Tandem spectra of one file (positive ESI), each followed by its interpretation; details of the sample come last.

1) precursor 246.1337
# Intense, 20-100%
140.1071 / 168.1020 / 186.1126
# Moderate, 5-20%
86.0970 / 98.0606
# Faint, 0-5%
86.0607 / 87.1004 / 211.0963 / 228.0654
Likely formula C11H19NO5 ([M+H]+, ion C11H20NO5+). Eluted at 3.5 min.
Annotated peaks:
86.0607 C4H8NO+
86.0970 C5H12N+
98.0606 C5H8NO+
140.1071 C8H14NO+
168.1020 C9H14NO2+ (loss of C2H6O3)
186.1126 C9H16NO3+ (loss of C2H4O2)

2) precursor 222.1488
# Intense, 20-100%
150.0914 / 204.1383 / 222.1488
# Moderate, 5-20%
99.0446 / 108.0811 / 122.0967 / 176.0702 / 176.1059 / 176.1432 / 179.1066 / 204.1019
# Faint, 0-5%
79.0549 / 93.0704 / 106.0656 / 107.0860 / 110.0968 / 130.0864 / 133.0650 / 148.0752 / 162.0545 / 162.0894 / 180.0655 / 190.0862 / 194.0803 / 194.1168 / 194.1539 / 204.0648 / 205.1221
Ion formula C13H20NO2+; adduct and structure open. Eluted at 3.6 min.
Annotated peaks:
79.0549 C6H7+
93.0704 C7H9+
99.0446 C5H7O2+
106.0656 C7H8N+
107.0860 C8H11+
108.0811 C7H10N+
110.0968 C7H12N+
122.0967 C8H12N+
130.0864 C6H12NO2+ (loss of C7H8)
133.0650 C9H9O+ (loss of C4H11NO)
148.0752 C9H10NO+ (loss of C4H10O)
150.0914 C9H12NO+ (loss of C4H8O)
176.1432 C12H18N+ (loss of CH2O2)
179.1066 C11H15O2+ (loss of C2H5N)
194.1539 C12H20NO+ (loss of CO)
204.1383 C13H18NO+ (loss of H2O)
205.1221 C13H17O2+ (loss of NH3)
222.1488 C13H20NO2+ precursor

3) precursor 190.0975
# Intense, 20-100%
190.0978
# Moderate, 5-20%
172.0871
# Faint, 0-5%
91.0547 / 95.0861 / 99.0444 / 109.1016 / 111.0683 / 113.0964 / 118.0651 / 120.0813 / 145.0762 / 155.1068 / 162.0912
Ion formula C10H12N3O+; adduct and structure open. Eluted at 3.7 min.
Annotated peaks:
91.0547 C7H7+ (loss of C3H5N3O)
95.0861 C7H11+ (loss of C3HN3O)
118.0651 C8H8N+ (loss of C2H4N2O)
120.0813 C8H10N+ (loss of C2H2N2O)
145.0762 C9H9N2+ (loss of CH3NO)
172.0871 C10H10N3+ (loss of H2O)
190.0978 C10H12N3O+ precursor

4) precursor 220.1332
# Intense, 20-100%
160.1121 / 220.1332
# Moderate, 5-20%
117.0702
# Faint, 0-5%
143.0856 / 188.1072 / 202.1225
Ion formula C13H18NO2+; adduct and structure open. Eluted at 3.7 min.
Candidates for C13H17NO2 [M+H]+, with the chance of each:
30% methyl (2S,5R)-5-benzylpyrrolidine-2-carboxylate, COC(=O)C1CCC(Cc2ccccc2)N1
3% methyl 6-phenylpiperidine-2-carboxylate, COC(=O)C1CCCC(c2ccccc2)N1
67% something else
Annotated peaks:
117.0702 C9H9+
143.0856 C11H11+ (loss of C2H7NO2)
160.1121 C11H14N+ (loss of C2H4O2)
220.1332 C13H18NO2+ precursor

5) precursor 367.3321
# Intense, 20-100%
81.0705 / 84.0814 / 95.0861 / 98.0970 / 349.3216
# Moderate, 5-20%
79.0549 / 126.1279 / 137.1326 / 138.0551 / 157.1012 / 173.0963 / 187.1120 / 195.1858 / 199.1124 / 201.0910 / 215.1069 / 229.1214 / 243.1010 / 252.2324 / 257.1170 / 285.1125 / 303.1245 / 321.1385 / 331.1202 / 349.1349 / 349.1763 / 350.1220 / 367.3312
Likely formula C22H42N2O2 ([M+H]+, ion C22H43N2O2+). Eluted at 3.8 min.
Annotated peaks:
79.0549 C6H7+
81.0705 C6H9+
84.0814 C5H10N+
95.0861 C7H11+
98.0970 C6H12N+
126.1279 C8H16N+
137.1326 C10H17+
138.0551 C7H8NO2+
157.1012 C12H13+
173.0963 C12H13O+
187.1120 C13H15O+
195.1858 C12H23N2+
252.2324 C16H30NO+
349.3216 C22H41N2O+ (loss of H2O)
367.3312 C22H43N2O2+ precursor

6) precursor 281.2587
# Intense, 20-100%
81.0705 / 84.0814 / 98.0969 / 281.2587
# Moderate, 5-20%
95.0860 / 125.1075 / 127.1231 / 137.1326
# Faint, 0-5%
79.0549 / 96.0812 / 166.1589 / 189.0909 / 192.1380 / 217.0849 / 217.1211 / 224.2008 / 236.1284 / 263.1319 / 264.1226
Ion formula C17H33N2O+; adduct and structure open. Eluted at 3.8 min.
Annotated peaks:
79.0549 C6H7+
81.0705 C6H9+
84.0814 C5H10N+
95.0860 C7H11+
98.0969 C6H12N+
125.1075 C7H13N2+
127.1231 C7H15N2+
137.1326 C10H17+
281.2587 C17H33N2O+ precursor

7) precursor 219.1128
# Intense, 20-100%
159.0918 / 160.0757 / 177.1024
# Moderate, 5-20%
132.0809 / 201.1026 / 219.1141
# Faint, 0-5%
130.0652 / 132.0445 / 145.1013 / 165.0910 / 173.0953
Likely formula C12H14N2O2 ([M+H]+, ion C12H15N2O2+). Likely class: Indoles and derivatives. Eluted at 3.9 min.
Candidates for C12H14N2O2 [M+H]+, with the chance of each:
11% N-Acetylserotonin, CC(=O)NCCc1c[nH]c2ccc(O)cc12
3% 3a-acetoxyl-1,2,3,3a,8,8a-hexahydropyrrolo-[2,3-b]indol, CC(=O)OC12CCNC1Nc1ccccc12
86% something else
Annotated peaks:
132.0809 C9H10N+ (loss of C3H5NO2)
159.0918 C10H11N2+ (loss of C2H4O2)
160.0757 C10H10NO+ (loss of C2H5NO)
165.0910 C10H13O2+ (loss of C2H2N2)
177.1024 C10H13N2O+ (loss of C2H2O)
201.1026 C12H13N2O+ (loss of H2O)
219.1141 C12H15N2O2+ precursor

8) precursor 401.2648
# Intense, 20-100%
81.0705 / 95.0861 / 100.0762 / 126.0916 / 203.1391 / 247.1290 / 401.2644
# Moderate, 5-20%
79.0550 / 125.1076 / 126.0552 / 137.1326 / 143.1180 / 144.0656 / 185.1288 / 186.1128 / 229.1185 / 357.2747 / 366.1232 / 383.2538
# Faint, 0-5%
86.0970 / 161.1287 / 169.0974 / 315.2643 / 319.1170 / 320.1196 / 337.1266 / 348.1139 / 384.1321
Tentative composition C20H37N2O6+. Eluted at 4.0 min.
Annotated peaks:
79.0550 C6H7+
81.0705 C6H9+
95.0861 C7H11+
100.0762 C5H10NO+
125.1076 C7H13N2+
126.0552 C6H8NO2+
126.0916 C7H12NO+
137.1326 C10H17+
143.1180 C7H15N2O+
144.0656 C6H10NO3+
185.1288 C9H17N2O2+
186.1128 C9H16NO3+
203.1391 C9H19N2O3+
229.1185 C10H17N2O4+
247.1290 C10H19N2O5+
315.2643 C17H35N2O3+ (loss of C3H2O3)
401.2644 C20H37N2O6+ precursor

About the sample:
Source given for the study: environmental samples
Acquired on: Q Exactive
Preparation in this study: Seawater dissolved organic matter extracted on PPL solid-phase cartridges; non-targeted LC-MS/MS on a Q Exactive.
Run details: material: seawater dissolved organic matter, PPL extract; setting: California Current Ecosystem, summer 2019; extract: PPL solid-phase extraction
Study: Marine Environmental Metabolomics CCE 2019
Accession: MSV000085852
